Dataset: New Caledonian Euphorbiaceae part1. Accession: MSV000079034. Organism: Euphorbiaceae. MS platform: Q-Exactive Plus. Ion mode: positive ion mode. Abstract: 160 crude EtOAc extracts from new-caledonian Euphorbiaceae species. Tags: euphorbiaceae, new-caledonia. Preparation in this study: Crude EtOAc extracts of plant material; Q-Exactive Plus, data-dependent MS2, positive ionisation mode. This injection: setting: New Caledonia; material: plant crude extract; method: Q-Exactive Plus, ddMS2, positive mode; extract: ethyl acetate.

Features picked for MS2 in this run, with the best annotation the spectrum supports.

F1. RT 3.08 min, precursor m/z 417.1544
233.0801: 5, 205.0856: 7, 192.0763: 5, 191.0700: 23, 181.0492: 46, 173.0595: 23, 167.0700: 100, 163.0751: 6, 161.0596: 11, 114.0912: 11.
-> Not annotated.

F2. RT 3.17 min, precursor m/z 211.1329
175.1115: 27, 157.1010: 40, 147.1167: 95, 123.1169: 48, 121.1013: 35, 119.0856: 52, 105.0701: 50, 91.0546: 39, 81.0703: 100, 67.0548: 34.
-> Unassigned.

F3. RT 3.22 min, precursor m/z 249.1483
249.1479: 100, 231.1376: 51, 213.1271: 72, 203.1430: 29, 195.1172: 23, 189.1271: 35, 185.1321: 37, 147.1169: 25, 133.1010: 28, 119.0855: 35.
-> [M+H]+ of C15H20O3. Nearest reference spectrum parthenolide, C=C1C(=O)OC2C1CCC(C)=CCCC1(C)OC21; the fit is partial, so an isomer is as likely. Alternative with the same formula: Damsin (C=C1C(=O)OC2C1CCC(C)C1CCC(=O)C12C).
Peaks:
119.0855 C9H11+
147.1169 C11H15+
185.1321 C14H17+
189.1271 C13H17O+
195.1172 C15H15+
203.1430 C14H19O+
213.1271 C15H17O+
231.1376 C15H19O2+
249.1479 precursor

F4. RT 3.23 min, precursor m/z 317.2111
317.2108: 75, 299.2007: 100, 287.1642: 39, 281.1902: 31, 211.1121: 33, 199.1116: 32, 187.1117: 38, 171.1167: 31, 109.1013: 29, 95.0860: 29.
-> No confident match or formula.

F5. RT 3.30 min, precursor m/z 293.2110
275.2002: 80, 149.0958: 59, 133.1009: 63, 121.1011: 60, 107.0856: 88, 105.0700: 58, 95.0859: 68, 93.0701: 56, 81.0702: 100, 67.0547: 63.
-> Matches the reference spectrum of FA 18:3;O2: C18H30O4, ion [M+H-H2O]+.
Peaks:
67.0547 C5H7+
81.0702 C6H9+
93.0701 C7H9+
95.0859 C7H11+
105.0700 C8H9+
107.0856 C8H11+
149.0958 C10H13O+
275.2002 C18H27O2+

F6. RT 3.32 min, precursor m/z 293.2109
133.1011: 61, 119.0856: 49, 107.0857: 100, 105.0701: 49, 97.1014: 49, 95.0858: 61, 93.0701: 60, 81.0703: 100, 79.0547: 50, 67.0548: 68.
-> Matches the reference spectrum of FA 18:3;O2: C18H30O4, ion [M+H-H2O]+. (fatty acid).
Peaks:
67.0548 C5H7+
79.0547 C6H7+
81.0703 C6H9+
93.0701 C7H9+
95.0858 C7H11+
97.1014 C7H13+
105.0701 C8H9+
107.0857 C8H11+
119.0856 C9H11+

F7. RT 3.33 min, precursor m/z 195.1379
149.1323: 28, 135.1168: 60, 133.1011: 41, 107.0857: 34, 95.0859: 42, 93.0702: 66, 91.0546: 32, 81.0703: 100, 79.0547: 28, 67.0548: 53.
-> Unknown.

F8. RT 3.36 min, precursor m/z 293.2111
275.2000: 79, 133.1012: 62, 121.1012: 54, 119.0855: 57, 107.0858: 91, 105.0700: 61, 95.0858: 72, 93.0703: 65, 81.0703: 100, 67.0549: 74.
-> FA 18:2;O3, C18H32O5, [M+H-2H2O]+ (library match).
Peaks:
67.0549 C5H7+
81.0703 C6H9+
93.0703 C7H9+
95.0858 C7H11+
105.0700 C8H9+
107.0858 C8H11+
119.0855 C9H11+
275.2000 C18H27O2+

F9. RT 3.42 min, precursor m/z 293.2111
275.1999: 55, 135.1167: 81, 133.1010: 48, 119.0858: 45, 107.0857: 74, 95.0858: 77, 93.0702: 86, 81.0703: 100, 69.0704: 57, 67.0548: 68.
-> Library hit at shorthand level: FA 18:3;O2 | C18H30O4 | [M+H-H2O]+. Only the carbons, unsaturation and extra oxygens of the chain are known. Class: fatty acid.
Peaks:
67.0548 C5H7+
69.0704 C5H9+
81.0703 C6H9+
93.0702 C7H9+
95.0858 C7H11+
107.0857 C8H11+
119.0858 C9H11+
275.1999 C18H27O2+

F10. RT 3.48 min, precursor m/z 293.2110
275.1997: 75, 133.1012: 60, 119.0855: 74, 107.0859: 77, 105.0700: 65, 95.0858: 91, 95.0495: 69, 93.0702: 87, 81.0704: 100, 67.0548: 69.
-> Lipid FA 18:3;O2 (C18H30O4, [M+H-H2O]+), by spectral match. (fatty acid).
Peaks:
67.0548 C5H7+
81.0704 C6H9+
93.0702 C7H9+
95.0495 C6H7O+
95.0858 C7H11+
105.0700 C8H9+
107.0859 C8H11+
119.0855 C9H11+

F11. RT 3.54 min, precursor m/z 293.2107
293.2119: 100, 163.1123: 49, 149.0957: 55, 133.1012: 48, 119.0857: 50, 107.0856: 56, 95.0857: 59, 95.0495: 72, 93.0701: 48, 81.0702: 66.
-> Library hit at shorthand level: FA 18:3;O2 | C18H30O4 | [M+H-H2O]+. The places of the oxygens and of any double bond are not determined. Belongs to fatty acid.
Peaks:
81.0702 C6H9+
93.0701 C7H9+
95.0495 C6H7O+
95.0857 C7H11+
107.0856 C8H11+
119.0857 C9H11+
149.0957 C10H13O+
163.1123 C11H15O+
293.2119 precursor

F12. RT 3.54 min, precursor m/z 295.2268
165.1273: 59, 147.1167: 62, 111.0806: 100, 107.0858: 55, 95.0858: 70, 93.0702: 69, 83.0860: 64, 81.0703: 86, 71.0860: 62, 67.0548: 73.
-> Level 4: C18H30O3 | [M+H]+.
Peaks:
67.0548 C5H7+
71.0860 C5H11+
81.0703 C6H9+
83.0860 C6H11+
93.0702 C7H9+
95.0858 C7H11+
107.0858 C8H11+
111.0806 C7H11O+
147.1167 C11H15+
165.1273 C11H17O+

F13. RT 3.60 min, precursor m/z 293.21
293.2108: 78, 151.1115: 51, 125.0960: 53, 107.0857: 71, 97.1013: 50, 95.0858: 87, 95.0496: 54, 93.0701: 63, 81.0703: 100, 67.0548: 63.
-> Lipid FA 18:3;O2 (C18H30O4, [M+H-H2O]+), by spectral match.
Peaks:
67.0548 C5H7+
81.0703 C6H9+
93.0701 C7H9+
95.0496 C6H7O+
95.0858 C7H11+
97.1013 C7H13+
107.0857 C8H11+
125.0960 C8H13O+
151.1115 C10H15O+
293.2108 precursor

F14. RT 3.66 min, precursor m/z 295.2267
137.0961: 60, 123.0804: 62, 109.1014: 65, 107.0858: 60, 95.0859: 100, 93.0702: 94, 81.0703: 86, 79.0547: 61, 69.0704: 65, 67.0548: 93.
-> [M+H]+ of FA 18:3;O, C18H30O3; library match, given at the level the spectrum supports. (fatty acid).
Peaks:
67.0548 C5H7+
69.0704 C5H9+
79.0547 C6H7+
81.0703 C6H9+
93.0702 C7H9+
95.0859 C7H11+
107.0858 C8H11+
109.1014 C8H13+
123.0804 C8H11O+
137.0961 C9H13O+

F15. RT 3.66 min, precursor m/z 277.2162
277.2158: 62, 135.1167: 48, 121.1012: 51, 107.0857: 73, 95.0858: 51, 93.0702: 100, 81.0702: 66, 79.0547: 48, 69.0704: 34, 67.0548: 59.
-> Lipid FA 18:4 (C18H28O2, [M+H]+), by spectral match. (fatty acid).
Peaks:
67.0548 C5H7+
69.0704 C5H9+
79.0547 C6H7+
81.0702 C6H9+
93.0702 C7H9+
95.0858 C7H11+
107.0857 C8H11+
277.2158 precursor

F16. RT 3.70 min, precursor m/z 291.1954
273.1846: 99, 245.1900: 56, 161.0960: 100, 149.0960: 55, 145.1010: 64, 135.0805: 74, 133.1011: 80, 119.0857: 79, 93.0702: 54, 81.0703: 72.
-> No annotation.

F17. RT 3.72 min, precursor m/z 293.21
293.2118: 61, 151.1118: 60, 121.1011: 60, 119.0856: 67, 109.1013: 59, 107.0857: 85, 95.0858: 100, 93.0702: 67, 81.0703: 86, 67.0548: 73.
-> [M+H-H2O]+ of FA 18:3;O2, C18H30O4; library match, given at the level the spectrum supports. Belongs to fatty acid.
Peaks:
67.0548 C5H7+
81.0703 C6H9+
93.0702 C7H9+
95.0858 C7H11+
107.0857 C8H11+
109.1013 C8H13+
119.0856 C9H11+
151.1118 C10H15O+
293.2118 precursor

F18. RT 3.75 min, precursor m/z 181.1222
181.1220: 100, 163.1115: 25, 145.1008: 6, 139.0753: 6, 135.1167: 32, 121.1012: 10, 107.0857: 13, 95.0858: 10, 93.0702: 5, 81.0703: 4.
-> Level 2: Dihydroactinidiolide | C11H16O2 | [M+H]+ | CC1(C)CCCC2(C)OC(=O)C=C12. (Organoheterocyclic compounds > Benzofurans).
Peaks:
81.0703 C6H9+
93.0702 C7H9+
95.0858 C7H11+
107.0857 C8H11+
139.0753 C8H11O2+
145.1008 C11H13+
163.1115 C11H15O+
181.1220 precursor

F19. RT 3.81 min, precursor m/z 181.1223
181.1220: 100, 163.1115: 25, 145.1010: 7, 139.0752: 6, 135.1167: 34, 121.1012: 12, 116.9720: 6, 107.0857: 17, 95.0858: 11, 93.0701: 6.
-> C11H16O2, seen as [M+H]+. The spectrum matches Dihydroactinidiolide, CC1(C)CCCC2(C)OC(=O)C=C12 (MSI level 2). (Benzofurans).
Peaks:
93.0701 C7H9+
95.0858 C7H11+
107.0857 C8H11+
139.0752 C8H11O2+
145.1010 C11H13+
163.1115 C11H15O+
181.1220 precursor

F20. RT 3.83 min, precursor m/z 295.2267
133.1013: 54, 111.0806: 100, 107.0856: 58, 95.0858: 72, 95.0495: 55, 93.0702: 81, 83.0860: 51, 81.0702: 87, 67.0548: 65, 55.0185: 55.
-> Formula only (level 4): C18H30O3, [M+H]+.
Peaks:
55.0185 C3H3O+
67.0548 C5H7+
81.0702 C6H9+
83.0860 C6H11+
93.0702 C7H9+
95.0495 C6H7O+
95.0858 C7H11+
107.0856 C8H11+
111.0806 C7H11O+

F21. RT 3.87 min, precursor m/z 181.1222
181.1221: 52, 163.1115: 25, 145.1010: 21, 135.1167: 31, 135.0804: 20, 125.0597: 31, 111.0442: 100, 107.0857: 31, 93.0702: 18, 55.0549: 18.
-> Level 4: C11H16O2 | [M+H]+.
Peaks:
55.0549 C4H7+
93.0702 C7H9+
107.0857 C8H11+
111.0442 C6H7O2+
125.0597 C7H9O2+
135.0804 C9H11O+
145.1010 C11H13+
163.1115 C11H15O+
181.1221 precursor

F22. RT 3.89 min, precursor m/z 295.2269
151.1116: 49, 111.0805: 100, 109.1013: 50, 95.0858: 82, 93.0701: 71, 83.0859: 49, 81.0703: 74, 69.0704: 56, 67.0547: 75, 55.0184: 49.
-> Formula only (level 4): C18H30O3, [M+H]+.
Peaks:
55.0184 C3H3O+
67.0547 C5H7+
69.0704 C5H9+
81.0703 C6H9+
83.0859 C6H11+
93.0701 C7H9+
95.0858 C7H11+
109.1013 C8H13+
111.0805 C7H11O+
151.1116 C10H15O+

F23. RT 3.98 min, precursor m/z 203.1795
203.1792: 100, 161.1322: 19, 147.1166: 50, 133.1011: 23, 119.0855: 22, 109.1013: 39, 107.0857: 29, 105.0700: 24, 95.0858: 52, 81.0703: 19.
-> Unknown.

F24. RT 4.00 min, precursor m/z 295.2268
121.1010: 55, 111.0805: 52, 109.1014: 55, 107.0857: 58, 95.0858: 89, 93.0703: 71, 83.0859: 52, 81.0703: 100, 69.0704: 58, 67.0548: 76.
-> Lipid FA 18:3;O (C18H30O3, [M+H]+), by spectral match.
Peaks:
67.0548 C5H7+
69.0704 C5H9+
81.0703 C6H9+
83.0859 C6H11+
93.0703 C7H9+
95.0858 C7H11+
107.0857 C8H11+
109.1014 C8H13+

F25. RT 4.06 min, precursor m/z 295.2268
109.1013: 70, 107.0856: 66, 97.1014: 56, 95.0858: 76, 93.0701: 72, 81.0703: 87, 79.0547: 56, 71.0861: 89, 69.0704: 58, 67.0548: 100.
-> FA 18:3;O, C18H30O3, [M+H]+ (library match).
Peaks:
67.0548 C5H7+
69.0704 C5H9+
71.0861 C5H11+
79.0547 C6H7+
81.0703 C6H9+
93.0701 C7H9+
95.0858 C7H11+
97.1014 C7H13+
107.0856 C8H11+
109.1013 C8H13+

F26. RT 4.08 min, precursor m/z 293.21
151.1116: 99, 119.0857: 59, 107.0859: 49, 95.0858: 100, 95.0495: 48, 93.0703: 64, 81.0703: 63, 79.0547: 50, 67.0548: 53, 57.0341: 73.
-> [M+H-H2O]+ of FA 18:3;O2, C18H30O4; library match, given at the level the spectrum supports. Class: fatty acid.
Peaks:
57.0341 C3H5O+
67.0548 C5H7+
79.0547 C6H7+
81.0703 C6H9+
93.0703 C7H9+
95.0495 C6H7O+
95.0858 C7H11+
107.0859 C8H11+
119.0857 C9H11+
151.1116 C10H15O+

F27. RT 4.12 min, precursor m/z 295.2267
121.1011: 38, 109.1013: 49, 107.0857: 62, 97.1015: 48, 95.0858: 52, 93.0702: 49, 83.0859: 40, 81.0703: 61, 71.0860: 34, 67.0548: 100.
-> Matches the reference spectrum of FA 18:3;O: C18H30O3, ion [M+H]+.
Peaks:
67.0548 C5H7+
71.0860 C5H11+
81.0703 C6H9+
83.0859 C6H11+
93.0702 C7H9+
95.0858 C7H11+
97.1015 C7H13+
107.0857 C8H11+
109.1013 C8H13+

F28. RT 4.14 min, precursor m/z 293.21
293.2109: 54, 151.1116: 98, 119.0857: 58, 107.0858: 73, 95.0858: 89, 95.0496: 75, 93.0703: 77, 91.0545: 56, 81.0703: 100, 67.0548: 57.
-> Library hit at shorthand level: FA 18:3;O2 | C18H30O4 | [M+H-H2O]+. The places of the oxygens and of any double bond are not determined. Class: fatty acid.
Peaks:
67.0548 C5H7+
81.0703 C6H9+
91.0545 C7H7+
93.0703 C7H9+
95.0496 C6H7O+
95.0858 C7H11+
107.0858 C8H11+
119.0857 C9H11+
151.1116 C10H15O+
293.2109 precursor

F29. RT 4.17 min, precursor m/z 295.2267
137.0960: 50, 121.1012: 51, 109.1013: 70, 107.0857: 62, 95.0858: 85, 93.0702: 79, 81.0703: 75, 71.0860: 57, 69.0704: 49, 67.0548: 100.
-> [M+H]+ of FA 18:3;O, C18H30O3; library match, given at the level the spectrum supports. Class: fatty acid.
Peaks:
67.0548 C5H7+
69.0704 C5H9+
71.0860 C5H11+
81.0703 C6H9+
93.0702 C7H9+
95.0858 C7H11+
107.0857 C8H11+
109.1013 C8H13+
137.0960 C9H13O+

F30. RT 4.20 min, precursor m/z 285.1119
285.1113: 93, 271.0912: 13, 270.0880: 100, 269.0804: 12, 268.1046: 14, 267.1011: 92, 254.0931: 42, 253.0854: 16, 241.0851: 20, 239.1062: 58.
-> Not annotated.

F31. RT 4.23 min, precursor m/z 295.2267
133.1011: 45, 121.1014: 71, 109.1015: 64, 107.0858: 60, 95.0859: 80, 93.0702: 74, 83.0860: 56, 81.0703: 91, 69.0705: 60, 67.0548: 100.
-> [M+H]+ of FA 18:3;O, C18H30O3; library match, given at the level the spectrum supports.
Peaks:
67.0548 C5H7+
69.0705 C5H9+
81.0703 C6H9+
83.0860 C6H11+
93.0702 C7H9+
95.0859 C7H11+
107.0858 C8H11+
109.1015 C8H13+

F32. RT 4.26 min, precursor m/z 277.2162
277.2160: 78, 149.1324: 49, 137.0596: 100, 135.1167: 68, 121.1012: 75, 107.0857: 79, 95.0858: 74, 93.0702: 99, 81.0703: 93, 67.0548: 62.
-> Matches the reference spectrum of FA 18:4: C18H28O2, ion [M+H]+.
Peaks:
67.0548 C5H7+
81.0703 C6H9+
93.0702 C7H9+
95.0858 C7H11+
107.0857 C8H11+
137.0596 C8H9O2+
149.1324 C11H17+
277.2160 precursor

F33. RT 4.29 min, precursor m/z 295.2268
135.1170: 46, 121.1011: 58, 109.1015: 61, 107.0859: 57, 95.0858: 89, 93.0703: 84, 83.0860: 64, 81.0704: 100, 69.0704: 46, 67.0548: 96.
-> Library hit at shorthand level: FA 18:3;O | C18H30O3 | [M+H]+. (fatty acid).
Peaks:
67.0548 C5H7+
69.0704 C5H9+
81.0704 C6H9+
83.0860 C6H11+
93.0703 C7H9+
95.0858 C7H11+
107.0859 C8H11+
109.1015 C8H13+

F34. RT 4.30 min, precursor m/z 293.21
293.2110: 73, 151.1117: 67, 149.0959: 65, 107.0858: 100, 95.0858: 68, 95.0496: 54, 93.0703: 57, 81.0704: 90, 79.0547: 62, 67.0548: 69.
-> Lipid FA 18:3;O2 (C18H30O4, [M+H-H2O]+), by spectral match.
Peaks:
67.0548 C5H7+
79.0547 C6H7+
81.0704 C6H9+
93.0703 C7H9+
95.0496 C6H7O+
95.0858 C7H11+
107.0858 C8H11+
149.0959 C10H13O+
151.1117 C10H15O+
293.2110 precursor

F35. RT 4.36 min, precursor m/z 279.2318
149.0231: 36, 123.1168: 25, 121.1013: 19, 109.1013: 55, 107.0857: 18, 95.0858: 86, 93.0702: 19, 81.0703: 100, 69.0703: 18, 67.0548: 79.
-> C18H32O3, seen as [M+H-H2O]+: FA 18:2;O.
Peaks:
67.0548 C5H7+
69.0703 C5H9+
81.0703 C6H9+
93.0702 C7H9+
95.0858 C7H11+
107.0857 C8H11+
109.1013 C8H13+
123.1168 C9H15+

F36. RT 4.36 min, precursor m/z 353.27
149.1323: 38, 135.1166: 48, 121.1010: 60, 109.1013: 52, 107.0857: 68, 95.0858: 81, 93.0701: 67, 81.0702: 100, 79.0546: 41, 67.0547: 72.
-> MG 18:3, C21H36O4, [M+H]+ (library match). Class: monoacylglycerol.
Peaks:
67.0547 C5H7+
79.0546 C6H7+
81.0702 C6H9+
93.0701 C7H9+
95.0858 C7H11+
107.0857 C8H11+
109.1013 C8H13+
149.1323 C11H17+

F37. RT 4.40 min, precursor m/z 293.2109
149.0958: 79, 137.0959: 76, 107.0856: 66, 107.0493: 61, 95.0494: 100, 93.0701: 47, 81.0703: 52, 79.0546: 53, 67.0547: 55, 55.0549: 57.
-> Unassigned.

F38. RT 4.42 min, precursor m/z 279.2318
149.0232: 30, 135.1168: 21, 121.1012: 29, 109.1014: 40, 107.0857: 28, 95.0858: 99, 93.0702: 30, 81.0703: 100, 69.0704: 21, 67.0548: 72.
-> FA 18:2;O, C18H32O3, [M+H-H2O]+ (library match). (fatty acid).
Peaks:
67.0548 C5H7+
69.0704 C5H9+
81.0703 C6H9+
93.0702 C7H9+
95.0858 C7H11+
107.0857 C8H11+
109.1014 C8H13+
